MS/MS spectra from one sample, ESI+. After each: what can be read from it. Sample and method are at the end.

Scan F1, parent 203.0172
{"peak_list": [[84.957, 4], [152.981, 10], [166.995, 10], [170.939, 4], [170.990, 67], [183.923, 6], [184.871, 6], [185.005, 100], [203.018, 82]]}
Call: C5H8NaO7+; most likely C5H8O7 as [M+Na]+. No structure assigned. (p = 0.96). tR 2.8 min.
Peak formulas, by exact mass: m/z 203.018 C5H8NaO7+ precursor | m/z 185.005 C5H6NaO6+ | m/z 170.990 C4H4NaO6+
Candidates for C5H8O7 [M+Na]+, with the chance of each: COC(O)(C(=O)O)C(O)C(=O)O (in silico) (13%) | COC(=O)C(O)C(O)(O)C(=O)O (in silico) (6%) | not listed (81%)

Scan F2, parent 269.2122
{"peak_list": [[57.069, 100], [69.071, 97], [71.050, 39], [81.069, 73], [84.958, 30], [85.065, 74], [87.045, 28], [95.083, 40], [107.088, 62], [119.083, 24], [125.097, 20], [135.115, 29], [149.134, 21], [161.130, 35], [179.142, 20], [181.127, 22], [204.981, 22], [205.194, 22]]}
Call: The ion is C16H29O3+. (p = 0.97). tR 15.2 min.
Peak formulas, by exact mass: m/z 205.194 C15H25+ | m/z 179.142 C12H19O+ | m/z 125.097 C8H13O+ | m/z 87.045 C4H7O2+ | m/z 85.065 C5H9O+ | m/z 81.069 C6H9+ | m/z 71.050 C4H7O+ | m/z 69.071 C5H9+ | m/z 57.069 C4H9+

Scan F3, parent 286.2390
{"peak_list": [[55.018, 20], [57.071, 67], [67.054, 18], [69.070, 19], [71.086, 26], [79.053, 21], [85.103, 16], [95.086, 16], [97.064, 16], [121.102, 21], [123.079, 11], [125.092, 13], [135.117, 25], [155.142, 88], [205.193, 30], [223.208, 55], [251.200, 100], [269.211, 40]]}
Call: C16H32NO3+; most likely C16H28O3 as [M+NH4]+. No structure assigned. (p = 0.92). tR 15.7 min.
Peak formulas, by exact mass: m/z 269.211 C16H29O3+ | m/z 251.200 C16H27O2+ | m/z 223.208 C15H27O+ | m/z 155.142 C10H19O+ | m/z 135.117 C10H15+ | m/z 121.102 C9H13+ | m/z 97.064 C6H9O+ | m/z 95.086 C7H11+ | m/z 71.086 C5H11+ | m/z 69.070 C5H9+ | m/z 67.054 C5H7+ | m/z 57.071 C4H9+ | m/z 55.018 C3H3O+

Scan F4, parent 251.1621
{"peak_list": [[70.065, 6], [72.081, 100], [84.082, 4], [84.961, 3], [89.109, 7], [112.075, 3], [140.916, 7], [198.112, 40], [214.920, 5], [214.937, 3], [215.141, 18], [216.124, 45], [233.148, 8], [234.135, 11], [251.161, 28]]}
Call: C10H23N2O5+; most likely C10H22N2O5 as [M+H]+. No structure assigned. Class: Organooxygen compounds. (p = 0.98). tR 1.0 min.
Peak formulas, by exact mass: m/z 251.161 C10H23N2O5+ precursor | m/z 234.135 C10H20NO5+ | m/z 233.148 C10H21N2O4+ | m/z 216.124 C10H18NO4+ | m/z 215.141 C10H19N2O3+ | m/z 198.112 C10H16NO3+ | m/z 84.082 C5H10N+ | m/z 72.081 C4H10N+ | m/z 70.065 C4H8N+
Candidates for C10H22N2O5 [M+H]+, with the chance of each: NCCCCNCC(=O)C(O)C(O)C(O)CO (in silico) (5%) | NCCCCNC1C(O)OC(CO)C(O)C1O (in silico) (4%) | NCCCCNCC1(O)OC(CO)C(O)C1O (in silico) (4%) | NCCCCNC(C=O)C(O)C(O)C(O)CO (in silico) (3%) | not listed (84%)

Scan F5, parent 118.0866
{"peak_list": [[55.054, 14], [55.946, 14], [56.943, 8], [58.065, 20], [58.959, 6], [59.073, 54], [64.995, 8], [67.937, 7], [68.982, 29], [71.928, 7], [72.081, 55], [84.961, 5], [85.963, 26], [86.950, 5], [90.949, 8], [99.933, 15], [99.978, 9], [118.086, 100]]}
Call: The ion is C5H12NO2+. Class: Carboxylic acids and derivatives. (p = 1.00). tR 1.8 min.
Peak formulas, by exact mass: m/z 118.086 C5H12NO2+ precursor | m/z 72.081 C4H10N+ | m/z 58.065 C3H8N+ | m/z 55.054 C4H7+

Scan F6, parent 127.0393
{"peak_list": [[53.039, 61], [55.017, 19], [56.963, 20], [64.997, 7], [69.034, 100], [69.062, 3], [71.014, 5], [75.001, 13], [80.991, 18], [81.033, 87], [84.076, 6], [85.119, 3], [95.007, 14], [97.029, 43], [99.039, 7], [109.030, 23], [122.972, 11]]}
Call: The ion is C6H7O3+. (p = 1.00). tR 1.2 min.
Peak formulas, by exact mass: m/z 109.030 C6H5O2+ | m/z 97.029 C5H5O2+ | m/z 81.033 C5H5O+ | m/z 71.014 C3H3O2+ | m/z 69.034 C4H5O+ | m/z 55.017 C3H3O+ | m/z 53.039 C4H5+

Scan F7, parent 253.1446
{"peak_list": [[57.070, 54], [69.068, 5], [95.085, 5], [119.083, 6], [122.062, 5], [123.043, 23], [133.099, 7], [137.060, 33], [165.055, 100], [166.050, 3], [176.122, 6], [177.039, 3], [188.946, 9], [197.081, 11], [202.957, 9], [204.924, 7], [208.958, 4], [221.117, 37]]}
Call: C14H21O4+; most likely C14H20O4 as [M+H]+. No structure assigned. (p = 0.95). tR 15.1 min.
Peak formulas, by exact mass: m/z 221.117 C13H17O3+ | m/z 197.081 C10H13O4+ | m/z 165.055 C9H9O3+ | m/z 137.060 C8H9O2+ | m/z 123.043 C7H7O2+ | m/z 95.085 C7H11+ | m/z 57.070 C4H9+

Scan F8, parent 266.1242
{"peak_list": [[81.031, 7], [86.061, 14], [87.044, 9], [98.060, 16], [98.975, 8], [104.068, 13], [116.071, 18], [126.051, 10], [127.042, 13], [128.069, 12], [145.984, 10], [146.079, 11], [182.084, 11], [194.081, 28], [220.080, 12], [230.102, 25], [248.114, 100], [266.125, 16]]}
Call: C10H20NO7+; most likely C10H19NO7 as [M+H]+. No structure assigned. (p = 0.96). tR 1.3 min.
Peak formulas, by exact mass: m/z 266.125 C10H20NO7+ precursor | m/z 248.114 C10H18NO6+ | m/z 230.102 C10H16NO5+ | m/z 194.081 C10H12NO3+ | m/z 116.071 C5H10NO2+ | m/z 98.060 C5H8NO+ | m/z 87.044 C4H7O2+ | m/z 86.061 C4H8NO+
Candidates for C10H19NO7 [M+H]+, with the chance of each: 1-[(3-carboxypropyl)amino]-1-deoxy-fructofuranose, O=C(O)CCCNCC1(O)OC(CO)C(O)C1O (30%) | O=C(O)CCCNCC1(O)OCC(O)C(O)C1O (9%) | O=C(O)CCCNC1C(O)OC(CO)C(O)C1O (6%) | O=C(O)CCCNCC(=O)C(O)C(O)C(O)CO (4%) | O=C(O)CCCNCC1OC(O)(CO)C(O)C1O (3%) | not listed (48%)

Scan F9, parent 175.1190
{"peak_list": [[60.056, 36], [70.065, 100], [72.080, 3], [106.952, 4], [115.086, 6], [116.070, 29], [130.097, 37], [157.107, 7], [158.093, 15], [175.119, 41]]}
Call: Putatively Arginine (C6H14N4O2, [M+H]+): N=C(N)NCCCC(N)C(=O)O Stereochemistry is not determined. (Organic acids and derivatives / Carboxylic acids and derivatives). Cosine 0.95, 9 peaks. tR 1.1 min.
Peak formulas, by exact mass: m/z 175.119 C6H15N4O2+ precursor | m/z 158.093 C6H12N3O2+ | m/z 130.097 C5H12N3O+ | m/z 116.070 C5H10NO2+ (*CCCC(N)C(=O)O) | m/z 115.086 C5H11N2O+ | m/z 72.080 C4H10N+ | m/z 70.065 C4H8N+

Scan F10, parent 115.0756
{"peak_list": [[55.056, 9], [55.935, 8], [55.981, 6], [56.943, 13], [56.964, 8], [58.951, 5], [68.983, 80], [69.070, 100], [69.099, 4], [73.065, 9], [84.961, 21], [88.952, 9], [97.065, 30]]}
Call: C6H11O2+; most likely C6H10O2 as [M+H]+. No structure assigned. (p = 0.99). tR 6.1 min.
Peak formulas, by exact mass: m/z 97.065 C6H9O+ | m/z 73.065 C4H9O+ | m/z 69.070 C5H9+
Candidates for C6H10O2 [M+H]+, with the chance of each: Caprolactone, O=C1CCCCCO1 (14%) | 5-Hexanolide, CC1CCCC(=O)O1 (10%) | Gamma-Caprolactone, CCC1CCC(=O)O1 (9%) | CC1(C)COC(=O)C1 (3%) | not listed (64%)

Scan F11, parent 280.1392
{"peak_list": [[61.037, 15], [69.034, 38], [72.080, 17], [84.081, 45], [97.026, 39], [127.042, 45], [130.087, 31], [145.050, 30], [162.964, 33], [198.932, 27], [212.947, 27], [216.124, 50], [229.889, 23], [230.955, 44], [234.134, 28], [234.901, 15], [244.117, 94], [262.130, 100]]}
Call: C11H22NO7+; most likely C11H21NO7 as [M+H]+. No structure assigned. (p = 0.80). tR 2.0 min.
Peak formulas, by exact mass: m/z 262.130 C11H20NO6+ | m/z 244.117 C11H18NO5+ | m/z 234.134 C10H20NO5+ | m/z 216.124 C10H18NO4+ | m/z 145.050 C6H9O4+ | m/z 130.087 C6H12NO2+ | m/z 84.081 C5H10N+ | m/z 72.080 C4H10N+ | m/z 69.034 C4H5O+
Candidates for C11H21NO7 [M+H]+, with the chance of each: CC(C)C(NCC(=O)C(O)C(O)C(O)CO)C(=O)O (20%) | N-(1-deoxy-fructopyranos-1-yl)-valine betaine, CC(C)C(NCC1(O)OCC(O)C(O)C1O)C(=O)O (17%) | N-(1-Deoxy-1-fructosyl)valine, CC(C)C(NCC1(O)OC(CO)C(O)C1O)C(=O)O (9%) | not listed (54%)

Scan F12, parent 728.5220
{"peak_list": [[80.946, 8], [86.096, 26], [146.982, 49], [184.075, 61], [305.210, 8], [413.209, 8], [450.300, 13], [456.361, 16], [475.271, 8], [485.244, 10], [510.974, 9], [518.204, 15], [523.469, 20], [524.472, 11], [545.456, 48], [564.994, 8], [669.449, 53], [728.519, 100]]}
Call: The ion is C38H76NNaO8P+. (p = 0.91). tR 14.4 min.
Peak formulas, by exact mass: m/z 728.519 C38H76NNaO8P+ precursor | m/z 669.449 C35H67NaO8P+ | m/z 450.300 C22H45NO6P+ | m/z 413.209 C19H35NaO6P+ | m/z 146.982 C2H5NaO4P+ | m/z 86.096 C5H12N+

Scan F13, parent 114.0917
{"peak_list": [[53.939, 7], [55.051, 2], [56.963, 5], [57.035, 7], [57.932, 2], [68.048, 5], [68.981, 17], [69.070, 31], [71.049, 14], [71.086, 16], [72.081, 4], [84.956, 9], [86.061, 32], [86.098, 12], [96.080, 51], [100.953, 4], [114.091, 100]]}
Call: The ion is C6H12NO+. (p = 1.00). tR 6.2 min.
Peak formulas, by exact mass: m/z 114.091 C6H12NO+ precursor | m/z 96.080 C6H10N+ | m/z 86.098 C5H12N+ | m/z 86.061 C4H8NO+ | m/z 72.081 C4H10N+ | m/z 71.086 C5H11+ | m/z 71.049 C4H7O+ | m/z 69.070 C5H9+ | m/z 57.035 C3H5O+

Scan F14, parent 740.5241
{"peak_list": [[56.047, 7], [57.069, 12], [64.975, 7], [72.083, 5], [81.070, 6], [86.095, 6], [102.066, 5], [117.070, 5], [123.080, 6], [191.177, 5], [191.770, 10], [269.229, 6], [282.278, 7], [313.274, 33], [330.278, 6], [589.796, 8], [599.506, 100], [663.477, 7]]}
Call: Level 3: PE 36:4 | C41H74NO8P | [M+H]+. Sum composition; the individual chains are not resolved. tR 15.4 min.
Peak formulas, by exact mass: m/z 663.477 C39H68O6P+ | m/z 599.506 C39H67O4+ | m/z 313.274 C19H37O3+ | m/z 282.278 C18H36NO+ | m/z 123.080 C8H11O+ | m/z 117.070 C9H9+ | m/z 81.070 C6H9+ | m/z 57.069 C4H9+

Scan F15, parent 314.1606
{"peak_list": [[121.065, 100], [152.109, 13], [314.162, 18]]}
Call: The ion is C15H24NO6+. (p = 0.99). tR 2.5 min.
Peak formulas, by exact mass: m/z 314.162 C15H24NO6+ precursor | m/z 121.065 C8H9O+

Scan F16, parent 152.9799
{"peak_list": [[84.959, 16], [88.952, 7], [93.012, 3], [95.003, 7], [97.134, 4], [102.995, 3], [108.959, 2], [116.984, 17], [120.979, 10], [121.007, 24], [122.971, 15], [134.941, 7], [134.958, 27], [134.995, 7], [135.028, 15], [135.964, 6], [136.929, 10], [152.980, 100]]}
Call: Unassigned. tR 2.9 min.

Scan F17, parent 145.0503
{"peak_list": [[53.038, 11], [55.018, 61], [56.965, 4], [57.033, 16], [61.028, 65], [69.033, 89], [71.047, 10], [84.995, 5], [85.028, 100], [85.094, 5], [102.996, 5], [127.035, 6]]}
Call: The ion is C6H9O4+. (p = 1.00). tR 1.2 min.
Peak formulas, by exact mass: m/z 85.028 C4H5O2+ | m/z 69.033 C4H5O+ | m/z 61.028 C2H5O2+ | m/z 57.033 C3H5O+ | m/z 55.018 C3H3O+ | m/z 53.038 C4H5+

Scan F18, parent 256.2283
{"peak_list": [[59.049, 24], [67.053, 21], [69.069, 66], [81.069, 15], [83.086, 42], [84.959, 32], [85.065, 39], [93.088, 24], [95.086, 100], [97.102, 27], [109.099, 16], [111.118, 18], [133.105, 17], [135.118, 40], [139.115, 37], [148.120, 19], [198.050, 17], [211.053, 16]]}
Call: The ion is C15H30NO2+. (p = 0.97). tR 14.8 min.
Peak formulas, by exact mass: m/z 135.118 C10H15+ | m/z 111.118 C8H15+ | m/z 97.102 C7H13+ | m/z 95.086 C7H11+ | m/z 85.065 C5H9O+ | m/z 83.086 C6H11+ | m/z 81.069 C6H9+ | m/z 69.069 C5H9+ | m/z 67.053 C5H7+ | m/z 59.049 C3H7O+

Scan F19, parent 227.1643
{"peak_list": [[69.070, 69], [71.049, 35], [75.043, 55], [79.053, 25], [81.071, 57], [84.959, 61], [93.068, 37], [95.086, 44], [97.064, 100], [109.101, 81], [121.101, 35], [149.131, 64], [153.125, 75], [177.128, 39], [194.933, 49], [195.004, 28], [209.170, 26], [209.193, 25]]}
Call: The ion is C13H23O3+. (p = 0.94). tR 14.0 min.
Peak formulas, by exact mass: m/z 177.128 C12H17O+ | m/z 121.101 C9H13+ | m/z 109.101 C8H13+ | m/z 97.064 C6H9O+ | m/z 95.086 C7H11+ | m/z 81.071 C6H9+ | m/z 79.053 C6H7+ | m/z 75.043 C3H7O2+ | m/z 71.049 C4H7O+ | m/z 69.070 C5H9+

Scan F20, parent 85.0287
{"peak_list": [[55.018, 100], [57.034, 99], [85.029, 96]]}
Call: The ion is C4H5O2+. May be an in-source fragment. (p = 1.00). tR 1.3 min.
Peak formulas, by exact mass: m/z 85.029 C4H5O2+ precursor | m/z 57.034 C3H5O+ | m/z 55.018 C3H3O+

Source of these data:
Mass spectrometer: 6545 Q-TOF LC/MS
Run type: blank
Dataset: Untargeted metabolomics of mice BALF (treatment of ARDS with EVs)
